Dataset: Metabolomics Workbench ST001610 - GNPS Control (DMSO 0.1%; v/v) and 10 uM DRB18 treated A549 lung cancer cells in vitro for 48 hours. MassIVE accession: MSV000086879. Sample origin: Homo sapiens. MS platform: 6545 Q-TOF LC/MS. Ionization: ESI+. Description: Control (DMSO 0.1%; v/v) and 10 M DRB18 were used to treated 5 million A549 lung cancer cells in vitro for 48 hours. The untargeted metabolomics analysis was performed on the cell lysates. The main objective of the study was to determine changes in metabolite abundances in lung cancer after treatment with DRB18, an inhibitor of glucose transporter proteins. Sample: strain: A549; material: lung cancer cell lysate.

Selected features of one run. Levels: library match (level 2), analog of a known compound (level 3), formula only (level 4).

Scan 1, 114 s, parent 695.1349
Minor [<20%]: 349.0738 / 137.0630 / 350.0720
Major [>20%]: 348.0704 / 136.0615 [C5H6N5+]
Interpretation: Ion formula C20H29N10O14P2+; adduct and structure open. Class: Purine nucleotides.

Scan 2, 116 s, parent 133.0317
Minor [<20%]: 133.0320 [C5H9O2S+ (precursor)] / 119.0342 / 58.9958 [C2H3S+ (C3H6O2 lost)] / 89.0232 / 85.0099 [C4H5S+ (CH4O2 lost)] / 72.0020 / 88.0293 / 53.0389 [C4H5+ (CH4O2S lost)] / 104.9979 / 57.0327 / 75.0257 / 105.0360 / 77.0041 / 63.0053 / 74.9895 / 62.0123 / 86.0934 / 86.9898
Major [>20%]: 61.0103 [C2H5S+ (C3H4O2 lost)] / 87.0260 [C4H7S+ (CH2O2 lost)] / 85.0272
Interpretation: C5H9O2S+; most likely C5H8O2S as [M+H]+. No structure assigned.
Structure candidates for C5H8O2S [M+H]+, most likely first: 42% 3-methylsulfanyloxolan-2-one, CSC1CCOC1=O; 58% something else

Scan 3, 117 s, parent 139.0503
Minor [<20%]: 122.0443 / 97.0357 / 94.0468 / 66.0314 / 114.0528 / 68.0489 / 94.0274
Major [>20%]: 121.0396 [C6H5N2O+ (H2O lost)] / 93.0442 [C5H5N2+ (CH2O2 lost)] / 139.0490 [C6H7N2O2+ (precursor)] / 95.0602 [C5H7N2+ (CO2 lost)]
Interpretation: [M+H]+, C6H6N2O2, O=C(O)C=Cc1cnc[nH]1, Urocanic acid [level 2]

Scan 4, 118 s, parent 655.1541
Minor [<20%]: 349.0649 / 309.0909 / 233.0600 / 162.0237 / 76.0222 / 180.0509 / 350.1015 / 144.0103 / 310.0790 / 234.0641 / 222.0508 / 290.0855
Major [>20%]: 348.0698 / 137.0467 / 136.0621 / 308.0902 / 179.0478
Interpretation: No confident match or formula.

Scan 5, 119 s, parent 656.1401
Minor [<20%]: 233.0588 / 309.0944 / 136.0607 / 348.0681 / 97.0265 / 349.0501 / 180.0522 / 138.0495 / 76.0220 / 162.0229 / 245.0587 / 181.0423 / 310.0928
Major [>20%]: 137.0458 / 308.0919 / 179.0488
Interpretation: Unknown.

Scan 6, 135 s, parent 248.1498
Minor [<20%]: 60.0801 [C3H10N+] / 103.0387 [C4H7O3+] / 87.0441 [C4H7O2+] / 86.0319 / 189.0742 / 145.0496 [C6H9O4+] / 150.0520 / 144.1005 / 57.0323 / 146.0538 / 171.0664
Major [>20%]: 85.0285 [C4H5O2+] / 248.1488 [C11H22NO5+ (precursor)]
Interpretation: Lipid: CAR 4:0;O (C11H21NO5, [M+H]+). The places of the oxygens and of any double bond are not determined.

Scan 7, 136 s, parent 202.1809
Minor [<20%]: 85.0641 [C5H9O+] / 60.0811 / 103.0949 / 123.1172 [C9H15+ (C2H9NO2 lost)] / 146.1179 [C7H16NO2+ (C4H8 lost)] / 57.0699 / 74.0593 / 144.1020 / 82.0721 / 63.0625 / 67.0542 [C5H7+] / 88.0755 [C4H10NO+]
Major [>20%]: 102.0908 [C5H12NO+] / 202.1805 [C11H24NO2+ (precursor)] / 85.0278 / 62.0601 [C2H8NO+]
Interpretation: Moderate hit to 4-Hydroxy-1-(2-hydroxyethyl)-2,2,6,6-tetramethylpiperidine, CC1(C)CC(O)CC(C)(C)N1CCO; C11H23NO2 as [M+H]+. The formula is firmer than the structure.

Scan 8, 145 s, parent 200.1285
Minor [<20%]: 85.0286 [C4H5O2+] / 62.0617 / 112.1116 [C7H14N+ (C3H4O3 lost)] / 95.0490 [C6H7O+] / 183.1150 / 70.0648 [C4H8N+] / 113.0594 [C6H9O2+ (C4H9NO lost)] / 58.0633 / 110.0747 / 103.0932 / 164.1052 / 71.0575 / 67.0548 [C5H7+] / 115.0598 / 85.0649 [C5H9O+] / 60.0448 [C2H6NO+] / 141.1095 / 184.1685 / 108.0819 / 98.0601 [C5H8NO+] / 158.1254 / 156.0123 / 57.0295 / 186.0228 / 165.1064 / 137.1186 / 138.1280 [C9H16N+ (CH2O3 lost)] / 144.1020 / 122.0643
Major [>20%]: 200.1285 [C10H18NO3+ (precursor)] / 182.1164 [C10H16NO2+ (H2O lost)] / 136.1124 [C9H14N+ (CH2O2 + H2O lost)] / 102.0912 [C5H12NO+ (C5H6O2 lost)] / 140.1065 [C8H14NO+ (C2H4O2 lost)] / 84.0807 [C5H10N+] / 88.0749 [C4H10NO+]
Interpretation: Ion formula C10H18NO3+; adduct and structure open.

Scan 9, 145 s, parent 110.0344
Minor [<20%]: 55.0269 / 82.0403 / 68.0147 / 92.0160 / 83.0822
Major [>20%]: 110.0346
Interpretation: Unassigned.

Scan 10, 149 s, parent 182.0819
Minor [<20%]: 91.0527 / 86.0940 / 147.0443 [C9H7O2+ (H2O + NH3 lost)] / 95.0491 [C6H7O+ (C3H5NO2 lost)] / 125.0005 / 165.0559 / 137.0795 / 148.0472 / 121.0527 / 118.0694
Major [>20%]: 136.0757 [C8H10NO+ (CH2O2 lost)] / 123.0437 [C7H7O2+ (C2H5NO lost)] / 119.0498 [C8H7O+ (CH5NO2 lost)]
Interpretation: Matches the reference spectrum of Tyrosine. Formula C9H11NO3, ion [M+H]+, structure NC(Cc1ccc(O)cc1)C(=O)O. Stereochemistry is not determined.

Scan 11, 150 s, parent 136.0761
Minor [<20%]: 136.0754 [C8H10NO+ (precursor)] / 92.0574 / 119.0350 / 118.0673 / 107.0478 / 94.0389 / 109.0630
Major [>20%]: 91.0542 [C7H7+ (CH3NO lost)] / 119.0492 [C8H7O+ (NH3 lost)]
Interpretation: Ion formula C8H10NO+; adduct and structure open.

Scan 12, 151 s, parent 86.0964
Minor [<20%]: 67.0550 / 70.0722 / 71.0725
Major [>20%]: 69.0698 [C5H9+ (NH3 lost)] / 57.0568 / 86.0959 [C5H12N+ (precursor)] / 56.0493 [C3H6N+ (C2H6 lost)] / 58.0646 [C3H8N+ (C2H4 lost)]
Interpretation: Ion formula C5H12N+; adduct and structure open.

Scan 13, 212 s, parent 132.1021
Minor [<20%]: 90.0530 / 86.0040 / 88.0165 / 113.9628
Major [>20%]: 132.1018 [C6H14NO2+ (precursor)] / 86.0964 [C5H12N+ (CH2O2 lost)]
Interpretation: C6H14NO2+; most likely C6H13NO2 as [M+H]+. No structure assigned. Class: Carboxylic acids and derivatives.
Structure candidates for C6H13NO2 [M+H]+, most likely first: 50% Leucine, CC(C)CC(N)C(=O)O; 4% 2-(propylamino)propanoic acid, CCCNC(C)C(=O)O; 4% 2-(propan-2-ylamino)propanoic acid, CC(C)NC(C)C(=O)O; 42% something else

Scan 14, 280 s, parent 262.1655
Minor [<20%]: 145.0513 / 60.0822 / 59.0483 [C3H7O+] / 86.0936 / 185.0797 [C9H13O4+ (C3H11NO lost)] / 144.1020 / 161.0331 / 104.0515 / 60.0502 / 204.1198
Major [>20%]: 85.0279 [C4H5O2+] / 262.1634 [C12H24NO5+ (precursor)]
Interpretation: Lipid: CAR 5:0;O (C12H23NO5, [M+H]+). The places of the oxygens and of any double bond are not determined.

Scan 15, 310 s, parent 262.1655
Minor [<20%]: 101.0596 [C5H9O2+] / 103.0391 [C4H7O3+] / 159.0674 / 203.0904 [C9H15O5+ (C3H9N lost)] / 104.0431 / 144.1021 [C7H14NO2+] / 154.1081 / 86.0322 / 147.0627 / 83.0479 / 55.0520 / 59.0491 / 76.0193 / 58.0637
Major [>20%]: 85.0280 [C4H5O2+] / 262.1668 [C12H24NO5+ (precursor)] / 60.0808 [C3H10N+]
Interpretation: Fragments are those of a acylcarnitine. Mass fits CAR 5:0;O, C12H23NO5, as [M+H]+.

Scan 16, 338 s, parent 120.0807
Minor [<20%]: 77.0352 / 91.0541 [C7H7+ (CH3N lost)] / 104.0572 / 52.0237 / 80.0502 [C5H6N+ (C3H4 lost)] / 95.0480 / 81.9372 / 93.0744 / 64.0301 / 95.9529 / 78.9532 / 92.0562 / 74.0623 / 60.0475 / 76.0193 / 94.0712
Major [>20%]: 120.0807 [C8H10N+ (precursor)] / 103.0540 [C8H7+ (NH3 lost)]
Interpretation: Ion formula C8H10N+; adduct and structure open. May be an in-source fragment.

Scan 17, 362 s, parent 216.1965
Minor [<20%]: 57.0690 [C4H9+] / 173.1287 / 84.0801 [C5H10N+] / 129.1022 / 85.0285 [C4H5O2+] / 72.0778 / 88.0719 / 123.1149 / 116.0688 / 140.0750 / 118.9207 / 81.0703 / 169.0684 / 67.0552 / 142.0442 / 122.9683 / 133.1042 / 128.1086 / 55.0522 / 123.0492 / 87.0572
Major [>20%]: 60.0446 [C2H6NO+] / 116.1064 [C6H14NO+] / 216.1958 [C12H26NO2+ (precursor)] / 76.0751 [C3H10NO+] / 86.0965 [C5H12N+] / 132.1009 [C6H14NO2+ (C6H12 lost)] / 112.0745 / 85.0652 [C5H9O+] / 117.1093
Interpretation: Ion formula C12H26NO2+; adduct and structure open.

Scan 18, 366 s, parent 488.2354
Minor [<20%]: 244.1281 [C10H18N3O4+] / 488.2316 [C20H34N5O9+ (precursor)] / 84.0819 / 84.0451 [C4H6NO+] / 246.1358 / 116.0695 [C5H10NO2+] / 209.0876 [C5H13N4O5+] / 153.0533 / 348.0699 / 391.2034 / 355.1572 / 338.1548 [C12H24N3O8+] / 227.1274 [C12H19O4+] / 244.1676 / 130.1043 / 226.1555 / 70.0648 / 373.1723 / 337.1520 / 148.0792 / 137.0524 / 88.0382 / 287.1342 / 388.0005 / 245.1407 / 112.0512 / 97.0275 / 227.0679 / 198.1224 / 162.0653 / 190.0548 / 232.0836
Major [>20%]: 129.1029 [C6H13N2O+] / 152.0570 [C5H6N5O+] / 136.0624 [C5H6N5+] / 226.1202
Interpretation: C20H34N5O9+; most likely C20H33N5O9 as [M+H]+. No structure assigned. Class: Polypeptides.
Structure candidates for C20H33N5O9 [M+H]+, most likely first: 50% Ac-SDKP, CC(=O)NC(CO)C(=O)NC(CC(=O)O)C(=O)NC(CCCCN)C(=O)N1CCCC1C(=O)O; 6% NCCCCC(NC(=O)C(CC(=O)O)NC(=O)C(N)CCC(=O)O)C(=O)N1CCCC1C(=O)O (in silico); 44% something else
